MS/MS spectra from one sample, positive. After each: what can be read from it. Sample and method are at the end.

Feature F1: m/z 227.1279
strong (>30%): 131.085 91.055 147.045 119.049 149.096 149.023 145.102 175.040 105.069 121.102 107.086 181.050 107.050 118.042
Ion formula C12H19O4+; adduct and structure open. This ion alone may not settle the call. Observed at 2.9 min.
Peaks:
  91.055 C7H7+ (C5H12O4 lost)
  105.069 C8H9+ (C4H10O4 lost)
  107.050 C7H7O+ (C5H12O3 lost)
  107.086 C8H11+ (C4H8O4 lost)
  118.042 C8H6O+•
  119.049 C8H7O+ (C4H12O3 lost)
  121.102 C9H13+ (C3H6O4 lost)
  131.085 C10H11+ (C2H8O4 lost)
  145.102 C11H13+ (CH6O4 lost)
  147.045 C9H7O2+ (C3H12O2 lost)
  149.096 C10H13O+ (C2H6O3 lost)

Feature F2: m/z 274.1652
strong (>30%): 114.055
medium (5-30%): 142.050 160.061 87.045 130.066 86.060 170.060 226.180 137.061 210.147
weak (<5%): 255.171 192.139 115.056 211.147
Ion formula C13H24NO5+; adduct and structure open. Observed at 2.9 min.
Peaks:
  86.060 C4H8NO+ (C9H16O4 lost)
  87.045 C4H7O2+ (C9H17NO3 lost)
  114.055 C5H8NO2+ (C8H16O3 lost)
  130.066 C9H8N+ (C4H16O5 lost)
  137.061 C8H9O2+ (C5H15NO3 lost)
  142.050 C6H8NO3+ (C7H16O2 lost)
  160.061 C6H10NO4+ (C7H14O lost)
  192.139 C12H18NO+ (CH6O4 lost)

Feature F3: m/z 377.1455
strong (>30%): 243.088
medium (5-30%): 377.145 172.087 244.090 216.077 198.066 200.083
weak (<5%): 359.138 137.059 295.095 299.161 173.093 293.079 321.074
Tentative: Riboflavin (C17H20N4O6, [M+H]+), n1c2n(CC(O)C(O)C(O)CO)c3cc(C)c(C)cc3nc-2c(O)nc1=O, or a close isomer. Class: Organoheterocyclic compounds > Pteridines and derivatives. Observed at 2.9 min.
Peaks:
  172.087 C10H10N3+
  198.066 C11H8N3O+ (C6H13NO5 lost)
  200.083 C11H10N3O+ (C6H11NO5 lost)
  216.077 C11H10N3O2+ (C6H11NO4 lost)
  243.088 C12H11N4O2+ (C5H10O4 lost)
  377.145 C17H21N4O6+ (precursor)

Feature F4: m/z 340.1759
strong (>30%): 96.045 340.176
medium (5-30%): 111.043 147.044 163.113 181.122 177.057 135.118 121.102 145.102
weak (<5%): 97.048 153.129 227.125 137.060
Ion formula C17H26NO6+; adduct and structure open. Observed at 3.1 min.
Peaks:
  96.045 C5H6NO+
  111.043 C6H7O2+
  121.102 C9H13+
  135.118 C10H15+
  137.060 C8H9O2+
  145.102 C11H13+ (C6H13NO6 lost)
  147.044 C9H7O2+ (C8H19NO4 lost)
  163.113 C11H15O+ (C6H11NO5 lost)
  340.176 C17H26NO6+ (precursor)

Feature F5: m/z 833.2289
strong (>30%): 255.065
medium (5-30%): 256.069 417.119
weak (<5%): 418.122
Ion formula C42H41O18+; adduct and structure open. Observed at 3.1 min.
Peaks:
  255.065 C15H11O4+
  417.119 C21H21O9+
Possible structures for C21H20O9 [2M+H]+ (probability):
  Daidzin, O=c1c(-c2ccc(O)cc2)coc2cc(OC3OC(CO)C(O)C(O)C3O)ccc12, p=0.30
  O=c1cc(-c2ccccc2)oc2cc(OC3OC(CO)C(O)C(O)C3O)cc(O)c12, p=0.11
  Toringin, O=c1cc(-c2ccccc2)oc2cc(O)cc(OC3OC(CO)C(O)C(O)C3O)c12, p=0.03
  O=c1cc(-c2ccc(OC3OC(CO)C(O)C(O)C3O)c(O)c2)oc2ccccc12, p=0.03
  something else, p=0.53

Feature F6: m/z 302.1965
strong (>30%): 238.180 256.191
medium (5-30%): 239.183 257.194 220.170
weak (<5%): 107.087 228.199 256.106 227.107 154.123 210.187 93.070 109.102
C15H28NO5+; most likely C15H27NO5 as [M+H]+. No structure assigned. Observed at 3.2 min.
Peaks:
  220.170 C14H22NO+ (CH6O4 lost)
  238.180 C14H24NO2+ (CH2O2 + H2O lost)
  256.191 C14H26NO3+ (CH2O2 lost)

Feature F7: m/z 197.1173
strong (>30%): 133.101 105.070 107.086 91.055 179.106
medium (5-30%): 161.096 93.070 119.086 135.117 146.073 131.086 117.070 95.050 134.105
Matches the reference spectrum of Loliolide. Formula C11H16O3, ion [M+H]+, structure CC1(C)CC(O)CC2(C)OC(=O)C=C12. No standard was run, so an isomer is possible. Class: Organoheterocyclic compounds > Benzofurans. Observed at 3.3 min.
Peaks:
  91.055 C7H7+ (C4H10O3 lost)
  93.070 C7H9+ (C4H8O3 lost)
  95.050 C6H7O+ (C5H10O2 lost)
  105.070 C8H9+ (C3H8O3 lost)
  107.086 C8H11+ (C3H6O3 lost)
  117.070 C9H9+ (C2H8O3 lost)
  119.086 C9H11+ (C2H6O3 lost)
  131.086 C10H11+ (CH6O3 lost)
  133.101 C10H13+ (CH2O2 + H2O lost)
  135.117 C10H15+ (CH2O3 lost)
  146.073 C10H10O+•
  161.096 C11H13O+ (2 H2O lost)
  179.106 C11H15O2+ (H2O lost)

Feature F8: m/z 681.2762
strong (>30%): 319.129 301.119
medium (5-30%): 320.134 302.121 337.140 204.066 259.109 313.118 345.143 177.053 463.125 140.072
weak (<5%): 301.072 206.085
Unknown. Observed at 3.3 min.

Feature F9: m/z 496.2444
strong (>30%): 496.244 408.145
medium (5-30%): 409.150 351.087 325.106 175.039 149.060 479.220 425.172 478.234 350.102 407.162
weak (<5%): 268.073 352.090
C27H34N3O6+; most likely C27H33N3O6 as [M+H]+. No structure assigned. Observed at 3.4 min.
Peaks:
  149.060 C9H9O2+
  175.039 C10H7O3+
  268.073 C14H10N3O3+
  325.106 C17H15N3O4+•
  351.087 C20H15O6+ (C7H19N3 lost)
  407.162 C23H23N2O5+ (C4H11NO lost)
  408.145 C23H22NO6+ (C4H12N2 lost)
  425.172 C23H25N2O6+ (C4H9N lost)
  478.234 C27H32N3O5+ (H2O lost)
  479.220 C27H31N2O6+ (NH3 lost)
  496.244 C27H34N3O6+ (precursor)
Possible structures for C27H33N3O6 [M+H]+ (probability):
  COc1ccc2cc1Oc1cc(cc(OC)c1O)C=CC(=O)NCCCCNCCCNC(=O)C=C2, p=0.07
  COc1cc2ccc1Oc1cc(cc(OC)c1O)C=CC(=O)NCCCCNCCCNC(=O)C=C2 (in silico), p=0.05
  COc1c2ccc(c1OC)Oc1cc(ccc1O)C=CC(=O)NCCCNCCCCNC(=O)C=C2, p=0.04
  something else, p=0.84

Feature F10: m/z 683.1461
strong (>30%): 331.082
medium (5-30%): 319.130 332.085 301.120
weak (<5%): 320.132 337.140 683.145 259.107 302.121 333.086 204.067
Ion formula C29H31O19+; adduct and structure open. Likely class: Flavonoids. Observed at 3.4 min.
Peaks:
  331.082 C17H15O7+
  683.145 C29H31O19+ (precursor)

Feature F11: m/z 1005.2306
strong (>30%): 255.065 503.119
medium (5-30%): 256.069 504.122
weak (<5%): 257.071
Ion formula C48H45O24+; adduct and structure open. Observed at 3.5 min.
Peaks:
  255.065 C15H11O4+
  503.119 C24H23O12+
Possible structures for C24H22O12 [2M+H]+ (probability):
  Malonyldaidzin, O=C(O)CC(=O)OCC1OC(Oc2ccc3c(=O)c(-c4ccc(O)cc4)coc3c2)C(O)C(O)C1O, p=0.30
  O=C(O)CC(=O)OCC1OC(Oc2cc(O)c3c(=O)cc(-c4ccccc4)oc3c2)C(O)C(O)C1O, p=0.04
  something else, p=0.66

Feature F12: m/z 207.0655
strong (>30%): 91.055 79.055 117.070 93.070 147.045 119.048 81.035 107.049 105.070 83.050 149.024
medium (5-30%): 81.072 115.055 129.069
Ion formula C11H11O4+; adduct and structure open. Observed at 3.7 min.
Peaks:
  79.055 C6H7+ (C5H4O4 lost)
  81.035 C5H5O+ (C6H6O3 lost)
  83.050 C5H7O+ (C6H4O3 lost)
  91.055 C7H7+ (C4H4O4 lost)
  93.070 C7H9+ (C4H2O4 lost)
  105.070 C8H9+ (C3H2O4 lost)
  107.049 C7H7O+ (C4H4O3 lost)
  115.055 C9H7+ (C2H4O4 lost)
  117.070 C9H9+ (C2H2O4 lost)
  147.045 C9H7O2+ (C2H4O2 lost)
  149.024 C8H5O3+ (C3H6O lost)

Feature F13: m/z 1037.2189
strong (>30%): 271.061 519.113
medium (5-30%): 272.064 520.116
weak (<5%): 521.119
Ion formula C48H45O26+; adduct and structure open. Observed at 3.8 min.
Peaks:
  271.061 C15H11O5+
  519.113 C24H23O13+
Possible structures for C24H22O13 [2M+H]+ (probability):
  O=C(O)CC(=O)OCC1OC(Oc2cc(O)c3c(=O)cc(-c4ccc(O)cc4)oc3c2)C(O)C(O)C1O, p=0.10
  Malonylgenistin, O=C(O)CC(=O)OCC1OC(Oc2cc(O)c3c(=O)c(-c4ccc(O)cc4)coc3c2)C(O)C(O)C1O, p=0.05
  something else, p=0.85

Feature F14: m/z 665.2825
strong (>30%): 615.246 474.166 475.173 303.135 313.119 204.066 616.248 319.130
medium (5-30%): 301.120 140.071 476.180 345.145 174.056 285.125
C34H41N4O10+; most likely C34H40N4O10 as [M+H]+. No structure assigned. Likely class: Tetrapyrroles and derivatives. Observed at 3.8 min.
Peaks:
  140.071 C7H10NO2+
  174.056 C10H8NO2+
  204.066 C11H10NO3+
  285.125 C16H17N2O3+
  301.120 C16H17N2O4+
  303.135 C16H19N2O4+
  313.119 C17H17N2O4+
  319.130 C16H19N2O5+
  345.145 C18H21N2O5+
  474.166 C26H24N3O6+ (C8H17NO4 lost)
  475.173 C23H27N2O9+ (C11H14N2O lost)
  476.180 C23H28N2O9+•
  615.246 C33H35N4O8+ (CH6O2 lost)

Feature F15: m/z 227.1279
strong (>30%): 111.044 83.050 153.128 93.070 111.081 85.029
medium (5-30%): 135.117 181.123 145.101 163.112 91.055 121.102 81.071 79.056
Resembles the [M+H-H2O]+ spectrum of Dihydrojasmonic Acid (CCCCCC1C(=O)CCC1CC(=O)O, m/z 195.1380); the precursor differs by +O2. 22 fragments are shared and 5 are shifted. That gives C12H19O4+. The link is tentative. Observed at 3.8 min.
Peaks:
  81.071 C6H9+ (C6H10O4 lost)
  83.050 C5H7O+ (C7H12O3 lost)
  85.029 C4H5O2+ (C8H14O2 lost)
  91.055 C7H7+ (C5H12O4 lost)
  93.070 C7H9+ (C5H10O4 lost)
  111.044 C6H7O2+ (C6H12O2 lost)
  111.081 C7H11O+ (C5H8O3 lost)
  121.102 C9H13+ (C3H6O4 lost)
  135.117 C10H15+ (C2H4O4 lost)
  153.128 C10H17O+ (C2H2O3 lost)
  181.123 C11H17O2+ (CH2O2 lost)

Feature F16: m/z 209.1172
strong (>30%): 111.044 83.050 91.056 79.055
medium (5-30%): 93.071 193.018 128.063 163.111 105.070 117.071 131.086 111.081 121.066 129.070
Ion formula C12H17O3+; adduct and structure open. Observed at 3.9 min.
Peaks:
  79.055 C6H7+ (C6H10O3 lost)
  83.050 C5H7O+ (C7H10O2 lost)
  105.070 C8H9+ (C4H8O3 lost)
  111.044 C6H7O2+ (C6H10O lost)
  111.081 C7H11O+ (C5H6O2 lost)
  117.071 C9H9+ (C3H8O3 lost)
  121.066 C8H9O+ (C4H8O2 lost)
  128.063 C10H8+•
  129.070 C10H9+ (C2H8O3 lost)
  131.086 C10H11+ (C2H6O3 lost)
  163.111 C11H15O+ (CH2O2 lost)

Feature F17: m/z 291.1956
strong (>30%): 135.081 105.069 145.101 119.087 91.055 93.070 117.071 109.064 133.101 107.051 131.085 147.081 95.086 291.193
Ion formula C18H27O3+; adduct and structure open. Observed at 3.9 min.
Peaks:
  91.055 C7H7+
  93.070 C7H9+ (C11H18O3 lost)
  95.086 C7H11+ (C11H16O3 lost)
  105.069 C8H9+ (C10H18O3 lost)
  109.064 C7H9O+ (C11H18O2 lost)
  117.071 C9H9+ (C9H18O3 lost)
  119.087 C9H11+ (C9H16O3 lost)
  133.101 C10H13+ (C8H14O3 lost)
  135.081 C9H11O+ (C9H16O2 lost)
  145.101 C11H13+ (C7H14O3 lost)
  147.081 C10H11O+ (C8H16O2 lost)
  291.193 C18H27O3+ (precursor)
Possible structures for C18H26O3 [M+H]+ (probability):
  CCC=CC=C1C(=O)C=CC1CCCCCCCC(=O)O, p=0.22
  something else, p=0.78

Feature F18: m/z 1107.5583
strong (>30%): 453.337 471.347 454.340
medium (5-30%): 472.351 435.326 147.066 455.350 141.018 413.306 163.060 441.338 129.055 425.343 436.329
C53H87O24+; most likely C53H86O24 as [M+H]+. No structure assigned. Observed at 4.1 min.
Peaks:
  129.055 C6H9O3+
  141.018 C6H5O4+
  147.066 C6H11O4+
  163.060 C6H11O5+
  413.306 C27H41O3+
  425.343 C29H45O2+
  435.326 C30H43O2+
  441.338 C29H45O3+
  453.337 C30H45O3+
  471.347 C30H47O4+

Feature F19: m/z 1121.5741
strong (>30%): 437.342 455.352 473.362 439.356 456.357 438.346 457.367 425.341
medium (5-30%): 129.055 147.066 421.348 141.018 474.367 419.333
C54H89O24+; most likely C54H88O24 as [M+H]+. No structure assigned. Likely class: Prenol lipids. Observed at 4.1 min.
Peaks:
  129.055 C6H9O3+
  141.018 C6H5O4+
  147.066 C6H11O4+
  419.333 C30H43O+
  421.348 C30H45O+
  437.342 C30H45O2+
  455.352 C30H47O3+
  473.362 C30H49O4+

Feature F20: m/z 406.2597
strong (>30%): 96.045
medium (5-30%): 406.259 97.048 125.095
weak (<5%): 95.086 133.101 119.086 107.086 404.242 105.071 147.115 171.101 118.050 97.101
No annotation. Observed at 4.2 min.

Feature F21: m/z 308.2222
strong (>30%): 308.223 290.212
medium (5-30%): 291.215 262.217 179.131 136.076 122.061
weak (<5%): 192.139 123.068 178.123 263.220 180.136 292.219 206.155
C18H30NO3+; most likely C18H29NO3 as [M+H]+. No structure assigned. Likely class: Pyridines and derivatives. Observed at 4.3 min.
Peaks:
  122.061 C7H8NO+ (C11H22O2 lost)
  136.076 C8H10NO+ (C10H20O2 lost)
  179.131 C11H17NO+•
  192.139 C12H18NO+ (C6H12O2 lost)
  262.217 C17H28NO+ (CH2O2 lost)
  290.212 C18H28NO2+ (H2O lost)
  308.223 C18H30NO3+ (precursor)

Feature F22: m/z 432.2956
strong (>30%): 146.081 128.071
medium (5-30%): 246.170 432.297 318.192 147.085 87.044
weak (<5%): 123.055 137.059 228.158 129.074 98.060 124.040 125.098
Tentative composition C22H42NO7+. Observed at 4.3 min.
Peaks:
  87.044 C4H7O2+
  128.071 C6H10NO2+
  146.081 C6H12NO3+
  246.170 C12H24NO4+ (C10H18O3 lost)
  318.192 C15H28NO6+ (C7H14O lost)
  432.297 C22H42NO7+ (precursor)

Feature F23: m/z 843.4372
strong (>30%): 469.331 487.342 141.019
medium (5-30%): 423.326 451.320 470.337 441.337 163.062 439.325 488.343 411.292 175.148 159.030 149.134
C42H67O17+; most likely C42H66O17 as [M+H]+. No structure assigned. Observed at 4.4 min.
Peaks:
  141.019 C6H5O4+
  159.030 C6H7O5+
  175.148 C13H19+
  423.326 C29H43O2+
  441.337 C29H45O3+
  469.331 C30H45O4+
  487.342 C30H47O5+

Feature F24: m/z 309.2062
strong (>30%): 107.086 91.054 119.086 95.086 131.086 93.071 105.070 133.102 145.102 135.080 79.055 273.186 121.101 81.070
Ion formula C18H29O4+; adduct and structure open. Observed at 4.4 min.
Peaks:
  79.055 C6H7+
  81.070 C6H9+
  91.054 C7H7+
  93.071 C7H9+
  95.086 C7H11+
  105.070 C8H9+
  107.086 C8H11+
  119.086 C9H11+ (C9H18O4 lost)
  121.101 C9H13+ (C9H16O4 lost)
  131.086 C10H11+ (C8H18O4 lost)
  133.102 C10H13+ (C8H16O4 lost)
  135.080 C9H11O+ (C9H18O3 lost)
  145.102 C11H13+ (C7H16O4 lost)
  273.186 C18H25O2+ (2 H2O lost)

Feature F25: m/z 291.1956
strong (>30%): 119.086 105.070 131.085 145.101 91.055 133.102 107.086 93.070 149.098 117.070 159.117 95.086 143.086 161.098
Ion formula C18H27O3+; adduct and structure open. Observed at 4.4 min.
Peaks:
  91.055 C7H7+
  93.070 C7H9+ (C11H18O3 lost)
  95.086 C7H11+ (C11H16O3 lost)
  105.070 C8H9+ (C10H18O3 lost)
  107.086 C8H11+ (C10H16O3 lost)
  117.070 C9H9+ (C9H18O3 lost)
  119.086 C9H11+ (C9H16O3 lost)
  131.085 C10H11+ (C8H16O3 lost)
  133.102 C10H13+ (C8H14O3 lost)
  143.086 C11H11+ (C7H16O3 lost)
  145.101 C11H13+ (C7H14O3 lost)
  159.117 C12H15+ (C6H12O3 lost)
Possible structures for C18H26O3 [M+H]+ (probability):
  CCC=CC=C1C(=O)C=CC1CCCCCCCC(=O)O, p=0.22
  something else, p=0.78

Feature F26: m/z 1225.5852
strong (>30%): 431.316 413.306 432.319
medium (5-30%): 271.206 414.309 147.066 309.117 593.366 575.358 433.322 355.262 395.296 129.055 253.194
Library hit: CC1OC(OC2C(CO)OC(OC3CCC4(C)C(=CCC5C4CCC4(C)C5CC5OC6(CCC(C)(COC7OC(CO)C(O)C(O)C7O)O6)C(C)C54)C3)C(OC3OC(CO)C(O)C(OC4OC(CO)C(O)C(O)C4O)C3O)C2O)C(O)C(O)C1O; C57H92O28; [M+H]+. Stereochemistry is not determined. (Lipids and lipid-like molecules / Steroids and steroid derivatives). Observed at 4.4 min.
Peaks:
  129.055 C6H9O3+
  147.066 C6H11O4+
  271.206 C19H27O+
  395.296 C27H39O2+
  413.306 C27H41O3+
  431.316 C27H43O4+

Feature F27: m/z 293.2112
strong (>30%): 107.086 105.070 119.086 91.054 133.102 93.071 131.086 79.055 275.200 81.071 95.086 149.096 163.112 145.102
C18H29O3+; most likely C18H28O3 as [M+H]+. No structure assigned. Observed at 4.5 min.
Peaks:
  79.055 C6H7+
  91.054 C7H7+
  93.071 C7H9+
  95.086 C7H11+ (C11H18O3 lost)
  105.070 C8H9+ (C10H20O3 lost)
  107.086 C8H11+ (C10H18O3 lost)
  119.086 C9H11+ (C9H18O3 lost)
  131.086 C10H11+ (C8H18O3 lost)
  133.102 C10H13+ (C8H16O3 lost)
  145.102 C11H13+ (C7H16O3 lost)
  149.096 C10H13O+ (C8H16O2 lost)
  163.112 C11H15O+ (C7H14O2 lost)
  275.200 C18H27O2+ (H2O lost)

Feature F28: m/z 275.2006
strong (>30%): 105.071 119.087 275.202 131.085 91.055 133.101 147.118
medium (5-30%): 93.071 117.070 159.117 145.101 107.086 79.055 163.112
Ion formula C18H27O2+; adduct and structure open. Likely class: Fatty Acyls. May be an in-source fragment. Observed at 4.6 min.
Peaks:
  79.055 C6H7+ (C12H20O2 lost)
  91.055 C7H7+ (C11H20O2 lost)
  93.071 C7H9+ (C11H18O2 lost)
  105.071 C8H9+ (C10H18O2 lost)
  107.086 C8H11+ (C10H16O2 lost)
  117.070 C9H9+ (C9H18O2 lost)
  119.087 C9H11+ (C9H16O2 lost)
  131.085 C10H11+ (C8H16O2 lost)
  133.101 C10H13+ (C8H14O2 lost)
  145.101 C11H13+ (C7H14O2 lost)
  147.118 C11H15+ (C7H12O2 lost)
  159.117 C12H15+ (C6H12O2 lost)
  163.112 C11H15O+ (C7H12O lost)
  275.202 C18H27O2+ (precursor)

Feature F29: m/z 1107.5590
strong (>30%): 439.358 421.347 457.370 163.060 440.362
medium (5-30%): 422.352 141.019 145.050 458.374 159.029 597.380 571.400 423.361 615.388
[M+H]+ of C53H86O24; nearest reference C12(C)CCC(OC3OC(C(=O)O)C(O)C(O)C3OC3OC(CO)C(O)C(O)C3O)C(C)(CO)C1CCC1(C)C2CC=C2C3CC(C)(C)C(O)C(OC4OCC(O)C(OC5OC(CO)C(O)C(O)C5O)C4O)C3(C)CCC21C, or a close isomer. Compound class: Lipids and lipid-like molecules / Prenol lipids. Observed at 4.6 min.
Peaks:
  141.019 C6H5O4+
  145.050 C6H9O4+
  159.029 C6H7O5+
  163.060 C6H11O5+
  421.347 C30H45O+
  439.358 C30H47O2+
  457.370 C30H49O3+

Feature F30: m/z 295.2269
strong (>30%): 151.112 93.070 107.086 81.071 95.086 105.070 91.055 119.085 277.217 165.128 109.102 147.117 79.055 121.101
Ion formula C18H31O3+; adduct and structure open. Observed at 4.7 min.
Peaks:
  79.055 C6H7+
  81.071 C6H9+
  91.055 C7H7+
  93.070 C7H9+
  95.086 C7H11+
  105.070 C8H9+ (C10H22O3 lost)
  107.086 C8H11+ (C10H20O3 lost)
  109.102 C8H13+ (C10H18O3 lost)
  119.085 C9H11+ (C9H20O3 lost)
  121.101 C9H13+ (C9H18O3 lost)
  147.117 C11H15+ (C7H16O3 lost)
  151.112 C10H15O+ (C8H16O2 lost)
  165.128 C11H17O+ (C7H14O2 lost)
  277.217 C18H29O2+ (H2O lost)

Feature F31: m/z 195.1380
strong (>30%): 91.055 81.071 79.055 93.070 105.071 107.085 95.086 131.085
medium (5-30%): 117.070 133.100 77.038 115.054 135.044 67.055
Ion formula C12H19O2+; adduct and structure open. Observed at 4.7 min.
Peaks:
  67.055 C5H7+ (C7H12O2 lost)
  77.038 C6H5+ (C6H14O2 lost)
  79.055 C6H7+ (C6H12O2 lost)
  81.071 C6H9+ (C6H10O2 lost)
  91.055 C7H7+ (C5H12O2 lost)
  93.070 C7H9+ (C5H10O2 lost)
  95.086 C7H11+ (C5H8O2 lost)
  105.071 C8H9+ (C4H10O2 lost)
  107.085 C8H11+ (C4H8O2 lost)
  115.054 C9H7+ (C3H12O2 lost)
  117.070 C9H9+ (C3H10O2 lost)
  131.085 C10H11+ (C2H8O2 lost)

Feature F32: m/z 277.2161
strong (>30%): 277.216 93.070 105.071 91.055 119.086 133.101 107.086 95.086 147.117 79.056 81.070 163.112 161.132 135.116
Ion formula C18H29O2+; adduct and structure open. May be an in-source fragment. Co-elutes with F30, which gives this ion as a fragment: possibly formed in the source. Observed at 4.7 min.
Peaks:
  81.070 C6H9+ (C12H20O2 lost)
  91.055 C7H7+ (C11H22O2 lost)
  93.070 C7H9+ (C11H20O2 lost)
  95.086 C7H11+ (C11H18O2 lost)
  105.071 C8H9+ (C10H20O2 lost)
  107.086 C8H11+ (C10H18O2 lost)
  119.086 C9H11+ (C9H18O2 lost)
  133.101 C10H13+ (C8H16O2 lost)
  147.117 C11H15+ (C7H14O2 lost)
  163.112 C11H15O+ (C7H14O lost)
  277.216 C18H29O2+ (precursor)

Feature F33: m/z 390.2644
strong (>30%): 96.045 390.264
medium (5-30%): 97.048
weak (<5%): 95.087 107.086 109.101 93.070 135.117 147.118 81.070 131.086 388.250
Ion formula C23H36NO4+; adduct and structure open. Observed at 4.8 min.
Peaks:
  95.087 C7H11+
  96.045 C5H6NO+
  390.264 C23H36NO4+ (precursor)

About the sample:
Species named by the depositors: Rhinoceros
Mass spectrometer: maXis
Study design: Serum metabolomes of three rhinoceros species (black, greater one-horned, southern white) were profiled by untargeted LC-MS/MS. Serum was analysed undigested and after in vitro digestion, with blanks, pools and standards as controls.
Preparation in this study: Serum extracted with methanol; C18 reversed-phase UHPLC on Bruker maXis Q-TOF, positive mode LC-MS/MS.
Dataset: SD Zoo - Rhino serum - 2020
